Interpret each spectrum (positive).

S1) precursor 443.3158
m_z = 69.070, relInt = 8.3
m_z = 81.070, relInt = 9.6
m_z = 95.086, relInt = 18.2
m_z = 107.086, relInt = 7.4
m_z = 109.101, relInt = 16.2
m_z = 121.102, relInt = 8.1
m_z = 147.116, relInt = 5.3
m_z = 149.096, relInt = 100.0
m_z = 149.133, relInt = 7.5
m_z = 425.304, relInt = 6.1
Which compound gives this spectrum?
Assigned ions: 149.096 C10H13O+, 95.086 C7H11+. Composition C28H43O4+; not identified further. tR 5.4 min.

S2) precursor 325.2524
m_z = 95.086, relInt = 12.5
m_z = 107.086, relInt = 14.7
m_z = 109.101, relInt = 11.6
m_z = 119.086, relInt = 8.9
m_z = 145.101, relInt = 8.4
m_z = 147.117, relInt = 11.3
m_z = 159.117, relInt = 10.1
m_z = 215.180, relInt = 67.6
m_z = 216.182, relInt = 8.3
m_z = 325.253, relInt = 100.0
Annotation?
Peaks explained: 215.180 C16H23+, 107.086 C8H11+. Composition C23H33O+; not identified further. tR 5.4 min.

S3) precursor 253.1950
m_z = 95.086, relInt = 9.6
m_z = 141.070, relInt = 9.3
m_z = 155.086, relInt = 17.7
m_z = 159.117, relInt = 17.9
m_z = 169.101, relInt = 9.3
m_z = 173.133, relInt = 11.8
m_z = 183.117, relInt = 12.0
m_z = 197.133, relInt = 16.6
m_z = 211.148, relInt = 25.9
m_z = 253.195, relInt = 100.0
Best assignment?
Main product ions: 211.148 C16H19+, 159.117 C12H15+, 155.086 C12H11+. Composition C19H25+; not identified further. Possibly formed in the source. tR 5.4 min.

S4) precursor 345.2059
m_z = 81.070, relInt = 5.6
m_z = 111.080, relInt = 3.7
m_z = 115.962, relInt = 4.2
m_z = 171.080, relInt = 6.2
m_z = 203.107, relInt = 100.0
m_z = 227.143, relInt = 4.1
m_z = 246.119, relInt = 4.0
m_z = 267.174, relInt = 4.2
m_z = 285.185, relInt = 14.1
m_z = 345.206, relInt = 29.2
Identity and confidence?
Assigned ions: 285.185 C19H25O2+, 203.107 C13H15O2+. Ion C21H29O4+, likely [M+H]+ of C21H28O4; structure open. Likely class: Prenol lipids. tR 5.4 min.
Possible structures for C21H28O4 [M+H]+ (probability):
Methyl 15-hydroxy-7-oxodehydroabietate, COC(=O)C1(C)CCCC2(C)c3ccc(C(C)(C)O)cc3C(=O)CC12 38%
COC(=O)C1(C)CCCC2(C)c3cc(OC)c(C(C)=O)cc3CCC12 27%
COC(=O)C1(C)CCCC2(C)c3cc(O)c(C(C)C)cc3C(=O)CC12 5%
none of these 30%

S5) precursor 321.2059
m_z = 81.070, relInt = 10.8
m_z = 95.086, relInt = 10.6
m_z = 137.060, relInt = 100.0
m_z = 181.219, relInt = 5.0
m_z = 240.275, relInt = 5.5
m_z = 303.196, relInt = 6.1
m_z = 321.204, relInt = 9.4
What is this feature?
Assigned ions: 303.196 C19H27O3+, 137.060 C8H9O2+, 95.086 C7H11+, 81.070 C6H9+. Composition C19H29O4+; not identified further. tR 5.4 min.
Possible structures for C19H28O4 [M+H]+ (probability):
Gingerdione, CCCCCCCC(=O)CC(=O)CCc1ccc(O)c(OC)c1 17%
COc1cc(CC(O)C(=O)CC(C)CCC=C(C)C)ccc1O 5%
none of these 78%

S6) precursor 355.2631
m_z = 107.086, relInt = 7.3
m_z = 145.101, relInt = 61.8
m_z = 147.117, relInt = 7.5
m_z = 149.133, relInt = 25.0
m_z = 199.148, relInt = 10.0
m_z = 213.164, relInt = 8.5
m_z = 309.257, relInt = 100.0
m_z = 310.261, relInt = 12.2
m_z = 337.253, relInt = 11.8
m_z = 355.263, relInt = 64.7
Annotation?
Fragments: 309.257 C23H33+, 149.133 C11H17+, 145.101 C11H13+. Composition C24H35O2+; not identified further. Likely class: Steroids and steroid derivatives. tR 5.4 min.

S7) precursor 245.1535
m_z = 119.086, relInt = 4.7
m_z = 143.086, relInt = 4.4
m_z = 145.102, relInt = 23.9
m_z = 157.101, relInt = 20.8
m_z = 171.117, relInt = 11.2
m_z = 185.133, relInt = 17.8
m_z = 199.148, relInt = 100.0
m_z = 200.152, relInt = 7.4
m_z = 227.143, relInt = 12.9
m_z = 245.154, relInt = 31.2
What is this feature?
Peaks explained: 227.143 C16H19O+, 199.148 C15H19+, 185.133 C14H17+, 171.117 C13H15+, 157.101 C12H13+, 145.102 C11H13+. Composition C16H21O2+; not identified further. tR 5.4 min.

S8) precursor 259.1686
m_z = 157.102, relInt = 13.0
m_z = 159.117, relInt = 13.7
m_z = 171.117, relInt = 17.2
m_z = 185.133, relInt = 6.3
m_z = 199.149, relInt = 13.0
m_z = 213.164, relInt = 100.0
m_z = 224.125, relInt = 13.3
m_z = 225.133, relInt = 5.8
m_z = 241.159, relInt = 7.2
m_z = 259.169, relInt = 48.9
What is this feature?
Composition C17H23O2+; not identified further. tR 5.4 min.
Possible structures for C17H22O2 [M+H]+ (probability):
C=C1CCC2C(OC(=O)C23CC3C)C2C(=C)CCC12 10%
none of these 90%

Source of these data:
Organism: Rattus norvegicus
Instrument: Q Exactive
Preparation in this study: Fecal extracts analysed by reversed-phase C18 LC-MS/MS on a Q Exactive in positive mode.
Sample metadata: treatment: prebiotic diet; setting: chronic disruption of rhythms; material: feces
Study: ONR Primary - Rat - fecal
Keywords: ONR, Stool, metabolomics, sleep, GNPS
